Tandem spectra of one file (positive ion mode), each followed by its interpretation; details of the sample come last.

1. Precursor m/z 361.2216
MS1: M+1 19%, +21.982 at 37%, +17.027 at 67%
strong (>30%): 129.0182 [C5H5O4+] 185.0806 [C9H13O4+ loss of C9H20O3]
medium (5-30%): 157.0128 [C6H5O5+]
weak (<5%): 57.0706 [C4H9+ from *CCCC] 71.9580 111.0077 [C5H3O3+] 139.0024 259.1534
-> [M+H]+ of Tributyl citrate (C18H32O7); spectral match. CCCCOC(=O)CC(O)(CC(=O)OCCCC)C(=O)OCCCC No standard was run, so an isomer is possible. Retention 711 s. Collision energy 30.

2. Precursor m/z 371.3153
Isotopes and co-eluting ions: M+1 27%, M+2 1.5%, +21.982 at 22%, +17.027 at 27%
strong (>30%): 76.0763 101.0600 [C5H9O2+] 111.0443 [C6H7O2+] 129.0546 [C6H9O3+] 147.0650 [C6H11O4+]
medium (5-30%): 55.0550 [C4H7+] 57.0707 [C4H9+ from *CCCC] 58.0659 71.0862 [C5H11+] 83.0497 [C5H7O+]
weak (<5%): 88.9786 109.1013 241.1788
-> Neutral formula C22H42O4 ([M+H]+); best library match Di(2-ethylhexyl) adipate, SMILES CCCCC(CC)COC(=O)CCCCC(=O)OCC(CC)CCCC. Retention 705 s. Collision energy 30.

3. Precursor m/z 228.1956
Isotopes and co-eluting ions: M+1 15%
strong (>30%): 81.0705 [C6H9+ loss of C7H17NO2] 83.0860 [C6H11+ loss of C7H15NO2] 95.0859 [C7H11+ loss of C6H15NO2] 97.1016 [C7H13+ loss of C6H13NO2] 109.1014 [C8H13+ loss of C5H13NO2] 175.1479 [C13H19+ loss of 2 H2O + NH3] 193.1585 [C13H21O+ loss of H2O + NH3]
medium (5-30%): 55.0550 [C4H7+ loss of C9H19NO2] 67.0549 [C5H7+ loss of C8H19NO2] 69.0705 [C5H9+ loss of C8H17NO2] 93.0703 [C7H9+ loss of C6H17NO2] 111.0808 [C7H11O+ loss of C6H15NO] 119.0857 [C9H11+ loss of C4H15NO2] 133.1012 [C10H13+ loss of C3H13NO2] 147.1166 [C11H15+ loss of C2H11NO2] 151.1480 [C11H19+ loss of C2H7NO2] 211.1687 228.1964 [C13H26NO2+ (precursor)]
-> Ion formula C13H26NO2+; adduct and structure open. Retention 674 s. Collision energy 30.

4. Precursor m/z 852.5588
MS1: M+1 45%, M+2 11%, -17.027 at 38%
strong (>30%): 575.5021
medium (5-30%): 69.0705 [C5H9+] 81.0704 [C6H9+] 83.0860 [C6H11+] 95.0861 [C7H11+] 97.1014 [C7H13+] 121.1012 [C9H13+] 184.0729
weak (<5%): 63.9417 63.9452 67.0548 [C5H7+] 93.0701 107.0858 109.1013 [C8H13+] 123.1167 135.1165 [C10H15+] 265.2511 575.5967
-> Level 3: PI 34:2 | C43H79O13P | [M+NH4]+. Only the total of carbons and double bonds is known. Retention 739 s. Collision energy 30.

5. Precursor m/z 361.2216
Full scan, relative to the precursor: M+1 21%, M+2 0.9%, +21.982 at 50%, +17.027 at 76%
strong (>30%): 129.0182 [C5H5O4+] 185.0806 [C9H13O4+ loss of C9H20O3]
medium (5-30%): 139.0024 157.0130 [C6H5O5+]
weak (<5%): 57.0706 [C4H9+ from *CCCC] 71.9574 111.0075 [C5H3O3+] 259.1533
-> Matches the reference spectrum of Tributyl citrate. Formula C18H32O7, ion [M+H]+, structure C(CCC)OC(=O)CC(O)(CC(=O)OCCCC)C(=O)OCCCC. Retention 700 s. Collision energy 30.

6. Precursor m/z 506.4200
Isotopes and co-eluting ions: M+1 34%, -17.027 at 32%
strong (>30%): 88.1125 [C5H14N+]
weak (<5%): 252.2681
-> Ion formula probably C31H56NO4+. Retention 737 s. Collision energy 30.

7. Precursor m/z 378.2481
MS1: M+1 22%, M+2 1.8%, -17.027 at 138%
strong (>30%): 129.0183 [C5H5O4+] 185.0806 [C9H13O4+ loss of C9H23NO3]
medium (5-30%): 157.0132 [C6H5O5+] 259.1539 [C13H23O5+ loss of C5H13NO2]
weak (<5%): 57.0707 [C4H9+ from *CCCC] 88.1124 97.0343 102.1279 111.0081 [C5H3O3+] 139.0024 259.1288
-> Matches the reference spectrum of Tributyl citrate. Formula C18H32O7, ion [M+NH4]+, structure CCCCOC(=O)CC(O)(CC(=O)OCCCC)C(=O)OCCCC. Retention 736 s. Collision energy 30.

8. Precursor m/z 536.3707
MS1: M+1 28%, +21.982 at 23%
strong (>30%): 395.3513
medium (5-30%): 69.0705 [C5H9+] 83.0859 [C6H11+] 95.0858 [C7H11+] 97.1015 [C7H13+]
weak (<5%): 55.0551 57.0344 57.0708 [C4H9+] 67.0550 71.0863 81.0707 [C6H9+] 97.0365 109.1017 111.1172 121.1015 135.1174 321.3149 364.3578
-> Fragments are those of a lysophosphatidylethanolamine. Mass fits LPE 22:1, C27H54NO7P, as [M+H]+. The chain is known only by its carbons and double bonds. Retention 674 s. Collision energy 30.

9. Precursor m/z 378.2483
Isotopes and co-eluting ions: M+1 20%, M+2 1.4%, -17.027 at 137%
strong (>30%): 129.0182 [C5H5O4+] 185.0806 [C9H13O4+ loss of C9H23NO3]
medium (5-30%): 157.0128 [C6H5O5+] 259.1534
weak (<5%): 57.0706 [C4H9+ from *CCCC] 71.0861 88.1125 97.0376 102.1279 111.0076 [C5H3O3+] 139.0026 213.0761 343.3095
-> Putatively Tributyl citrate (C18H32O7, [M+NH4]+): CCCCOC(=O)CC(O)(CC(=O)OCCCC)C(=O)OCCCC. Retention 693 s. Collision energy 30.

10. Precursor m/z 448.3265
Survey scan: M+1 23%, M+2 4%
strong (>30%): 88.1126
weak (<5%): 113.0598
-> Formula only (level 4): ion C23H46NO7+; adduct uncertain. Retention 694 s. Collision energy 30.

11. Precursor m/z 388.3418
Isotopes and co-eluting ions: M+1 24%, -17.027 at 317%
strong (>30%): 101.0600 [C5H9O2+] 111.0443 [C6H7O2+] 129.0546 [C6H9O3+] 147.0650 [C6H11O4+]
medium (5-30%): 57.0707 [C4H9+ from *CCCC] 71.0862 [C5H11+] 241.1803 259.1895
weak (<5%): 55.0550 83.0497 97.0366
-> Best structure, with high confidence: Di(2-ethylhexyl) adipate, CCCCC(CC)COC(=O)CCCCC(=O)OCC(CC)CCCC (C22H42O4, [M+NH4]+). Retention 706 s. Collision energy 30.
Chance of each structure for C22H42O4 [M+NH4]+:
Di(2-ethylhexyl) adipate, CCCCC(CC)COC(=O)CCCCC(=O)OCC(CC)CCCC, p=93%
none of these, p=7%

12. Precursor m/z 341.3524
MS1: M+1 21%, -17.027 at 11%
strong (>30%): 72.0450 [C3H6NO+] 341.3517 [C21H45N2O+ (precursor)]
medium (5-30%): 57.0707 [C4H9+] 71.0861 [C5H11+]
weak (<5%): 69.0703 81.0704 85.1015 [C6H13+] 95.0857 [C7H11+] 97.0379 97.1014 [C7H13+] 109.1014 [C8H13+] 123.1167
-> Ion C21H45N2O+; neutral C21H44N2O, RDBE 1; structure open. Retention 724 s. Collision energy 30.

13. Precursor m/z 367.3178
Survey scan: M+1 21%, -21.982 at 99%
strong (>30%): 367.3175 [C21H44NaO3+ (precursor)]
medium (5-30%): 57.0707 [C4H9+]
weak (<5%): 59.0498 [C3H7O+] 69.0704 [C5H9+] 71.0861 [C5H11+] 83.0861 [C6H11+] 85.1015 [C6H13+] 88.1125 89.1159 95.0860 [C7H11+] 97.0329 97.0397 97.1014 [C7H13+] 109.1011 [C8H13+] 111.1171 [C8H15+] 149.1317 202.0445 321.1847
-> Lipid MG O-18:0 (C21H44O3, [M+Na]+); chains and positions are not fixed. Another ion of the same compound would help confirm this. Retention 739 s. Collision energy 30.

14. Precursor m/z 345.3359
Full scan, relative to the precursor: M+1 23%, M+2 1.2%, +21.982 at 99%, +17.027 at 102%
strong (>30%): 57.0343 [C3H5O+] 57.0707 [C4H9+] 71.0862 [C5H11+] 75.0447 [C3H7O2+] 85.1017 [C6H13+] 93.0551 [C3H9O3+]
medium (5-30%): 81.0702 [C6H9+] 95.0858 [C7H11+] 97.0395 109.1016 [C8H13+] 119.0858 121.1010 [C9H13+] 133.1012 147.1167 175.1478
weak (<5%): 69.0705 [C5H9+] 161.1323 201.2398
-> Lipid MG O-18:0 (C21H44O3, [M+H]+); chains and positions are not fixed. Retention 740 s. Collision energy 30.

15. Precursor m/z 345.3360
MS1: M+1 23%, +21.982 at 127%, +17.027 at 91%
strong (>30%): 57.0343 [C3H5O+] 57.0707 [C4H9+] 71.0862 [C5H11+] 75.0447 [C3H7O2+] 85.1017 [C6H13+] 93.0551 [C3H9O3+]
weak (<5%): 69.0705 83.0862 [C6H11+] 97.1015 [C7H13+] 99.1171 [C7H15+]
-> C21H44O3, seen as [M+H]+: MG O-18:0. Retention 718 s. Collision energy 30.

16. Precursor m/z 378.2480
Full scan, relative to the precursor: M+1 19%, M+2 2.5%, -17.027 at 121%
strong (>30%): 129.0182 [C5H5O4+] 185.0806 [C9H13O4+ loss of C9H23NO3]
medium (5-30%): 88.1127 102.1282 157.0128 [C6H5O5+] 259.1535
weak (<5%): 97.0396 139.0026 213.0755 361.2204
-> Ion formula C18H36NO7+; adduct and structure open. Likely class: Carboxylic acids and derivatives. Retention 725 s. Collision energy 30.

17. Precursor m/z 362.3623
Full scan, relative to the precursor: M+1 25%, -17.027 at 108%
strong (>30%): 57.0343 [C3H5O+] 57.0707 [C4H9+] 71.0862 [C5H11+] 75.0447 [C3H7O2+] 93.0551 [C3H9O3+]
medium (5-30%): 85.1017 [C6H13+] 97.0361 129.0182 130.0216 185.0808 186.0838 345.3347
weak (<5%): 83.0859 99.1170 127.1483
-> Lipid MG O-18:0 (C21H44O3, [M+NH4]+); chains and positions are not fixed. Retention 730 s. Collision energy 30.

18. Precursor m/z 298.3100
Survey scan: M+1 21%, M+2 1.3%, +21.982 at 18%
strong (>30%): 298.3098 [C19H40NO+ (precursor)]
medium (5-30%): 57.0707 [C4H9+] 71.0862 [C5H11+]
weak (<5%): 69.0706 [C5H9+] 85.1016 [C6H13+] 102.0917 [C5H12NO+ loss of C14H28]
-> Ion formula C19H40NO+; adduct and structure open. Retention 707 s. Collision energy 30.

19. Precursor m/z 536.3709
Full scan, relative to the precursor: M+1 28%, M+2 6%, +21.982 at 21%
strong (>30%): 395.3511
medium (5-30%): 62.0608 [C2H8NO+] 69.0705 [C5H9+] 71.9836 83.0861 [C6H11+] 95.0857 [C7H11+] 97.1015 [C7H13+] 155.0101 [C3H8O5P+] 364.3578 [C24H46NO+ loss of C3H9O6P]
weak (<5%): 71.9792 81.0704 [C6H9+] 97.0392 109.1012 135.1164 216.0635 321.3146 518.3603 [C27H53NO6P+ loss of H2O] 536.3715 [C27H55NO7P+ (precursor)]
-> Fragments are those of a lysophosphatidylethanolamine. Mass fits LPE 22:1, C27H54NO7P, as [M+H]+. Double-bond position and branching are not determined. Retention 695 s. Collision energy 30.

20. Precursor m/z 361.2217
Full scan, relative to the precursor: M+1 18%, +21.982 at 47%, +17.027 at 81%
strong (>30%): 129.0182 [C5H5O4+] 185.0806 [C9H13O4+ loss of C9H20O3]
medium (5-30%): 157.0129 [C6H5O5+] 259.1535
weak (<5%): 57.0706 [C4H9+ from *CCCC] 111.0079 [C5H3O3+] 139.0024
-> [M+H]+ of Tributyl citrate (C18H32O7); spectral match. CCCCOC(=O)CC(O)(CC(=O)OCCCC)C(=O)OCCCC. Retention 722 s. Collision energy 30.

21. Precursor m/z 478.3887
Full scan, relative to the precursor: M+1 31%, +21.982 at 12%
strong (>30%): 88.1125 [C5H14N+]
weak (<5%): 60.0815
-> Ion formula C29H52NO4+; adduct and structure open. Retention 701 s. Collision energy 30.

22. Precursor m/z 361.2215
strong (>30%): 129.0182 [C5H5O4+] 185.0805 [C9H13O4+ loss of C9H20O3]
medium (5-30%): 139.0022 157.0129 [C6H5O5+]
weak (<5%): 57.0706 [C4H9+ from *CCCC] 111.0076 [C5H3O3+] 259.1540
-> [M+H]+, C18H32O7, OC(CC(=O)OCCCC)(CC(=O)OCCCC)C(=O)OCCCC, Tributyl citrate [level 2] A positional isomer or stereoisomer could give the same spectrum. Retention 733 s. Collision energy 30.

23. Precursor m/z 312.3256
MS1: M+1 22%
strong (>30%): 312.3255 [C20H42NO+ (precursor)]
weak (<5%): 57.0707 [C4H9+] 60.0452 [C2H6NO+] 69.0705 [C5H9+] 71.0863 [C5H11+] 74.0608 [C3H8NO+] 85.1015 [C6H13+] 88.0762 [C4H10NO+] 97.0349 102.0919 [C5H12NO+] 116.1069 [C6H14NO+ loss of C14H28] 269.3019
-> Likely formula C20H41NO ([M+H]+, ion C20H42NO+). Retention 720 s. Collision energy 30.
Chance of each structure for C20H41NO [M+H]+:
3,7,11,15-tetramethylhexadecanamide, CC(C)CCCC(C)CCCC(C)CCCC(C)CC(N)=O, p=18%
none of these, p=82%

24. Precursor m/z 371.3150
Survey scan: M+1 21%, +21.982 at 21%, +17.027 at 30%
strong (>30%): 71.0862 [C5H11+] 101.0600 [C5H9O2+] 111.0442 [C6H7O2+] 129.0546 [C6H9O3+] 147.0649 [C6H11O4+]
medium (5-30%): 57.0707 [C4H9+ from *CCCC] 83.0495 [C5H7O+] 97.0384 97.1015 109.1017
weak (<5%): 55.0550 [C4H7+] 69.0704 76.0762 83.0860 93.0551 105.0338 110.1048 111.1168
-> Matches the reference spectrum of Di(2-ethylhexyl) adipate. Formula C22H42O4, ion [M+H]+, structure CCCCC(CC)COC(=O)CCCCC(=O)OCC(CC)CCCC. Retention 727 s. Collision energy 30.

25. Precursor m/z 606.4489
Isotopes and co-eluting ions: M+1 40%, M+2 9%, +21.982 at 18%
strong (>30%): 104.1073 [C5H14NO+] 184.0731 [C5H15NO4P+] 606.4460 [C32H65NO7P+ (precursor)]
medium (5-30%): 60.0813 [C3H10N+] 86.0970 [C5H12N+] 124.9999 [C2H6O4P+] 588.4350
weak (<5%): 97.0335 97.0398 113.0584 121.1419 221.8652 356.8258
-> LPC 24:1, C32H64NO7P, [M+H]+; lysophosphatidylcholine by its class-specific fragments. Double-bond position and branching are not determined. Retention 731 s. Collision energy 30.

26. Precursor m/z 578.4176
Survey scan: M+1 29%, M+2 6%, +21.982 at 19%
strong (>30%): 104.1073 [C5H14NO+] 184.0731 [C5H15NO4P+] 578.4163 [C30H61NO7P+ (precursor)]
medium (5-30%): 86.0969 [C5H12N+] 97.0393 125.0002 [C2H6O4P+] 174.1274 [C12H16N+] 175.1309 560.4036
weak (<5%): 60.0815 [C3H10N+] 97.0325
-> Fragments are those of a lysophosphatidylcholine. Mass fits LPC 22:1, C30H60NO7P, as [M+H]+. The chain is known only by its carbons and double bonds. Retention 685 s. Collision energy 30.

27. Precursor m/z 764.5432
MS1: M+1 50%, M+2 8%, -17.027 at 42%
strong (>30%): 184.0731 [C5H15NO4P+]
medium (5-30%): 86.0970 [C5H12N+] 311.2566 339.2893 [C21H39O3+] 764.5450 [C40H79NO10P+ (precursor)]
weak (<5%): 57.0706 60.0815 67.0549 83.0860 [C6H11+] 95.0863 [C7H11+] 97.0331 97.0386 124.9996 238.2454 313.2719 337.2719 575.4991 711.4901
-> Lipid PS 34:0 (C40H78NO10P, [M+H]+); chains and positions are not fixed. Retention 736 s. Collision energy 30.

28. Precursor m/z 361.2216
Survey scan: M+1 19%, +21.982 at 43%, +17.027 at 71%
strong (>30%): 129.0182 [C5H5O4+] 185.0806 [C9H13O4+ loss of C9H20O3]
medium (5-30%): 157.0130 [C6H5O5+]
weak (<5%): 57.0344 57.0707 [C4H9+ from *CCCC] 69.0706 75.0448 83.0863 93.0551 97.1015 111.0077 [C5H3O3+] 139.0021 259.1536
-> C18H32O7, seen as [M+H]+. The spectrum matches Tributyl citrate, CCCCOC(=O)CC(O)(CC(=O)OCCCC)C(=O)OCCCC (MSI level 2). Retention 679 s. Collision energy 30.

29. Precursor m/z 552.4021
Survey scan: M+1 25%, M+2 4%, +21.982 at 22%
strong (>30%): 104.1073 [C5H14NO+] 184.0731 [C5H15NO4P+] 552.4003 [C28H59NO7P+ (precursor)]
medium (5-30%): 71.9640 71.9685 86.0969 [C5H12N+] 125.0000 [C2H6O4P+] 534.3944 [C28H57NO6P+ loss of H2O]
weak (<5%): 60.0815 88.1128 97.0338 97.0393 369.3378 475.3144
-> Level 3: LPC 20:0 | C28H58NO7P | [M+H]+. Retention 679 s. Collision energy 30.

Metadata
Sample origin: Mus musculus
Mass spectrometer: Thermo Q Exactive Plus Orbitrap
Run details: material: Neuro2A cells; strain: N2A Piezo1 knockout cell line; time: 48 hours after transfection; method: positive ionization, reversed phase lipidomics; chromatography: Reversed phase; Agilent InfinityLab Poroshell 120 EC-C18 (100 x 3mm,2.7um)
Dataset: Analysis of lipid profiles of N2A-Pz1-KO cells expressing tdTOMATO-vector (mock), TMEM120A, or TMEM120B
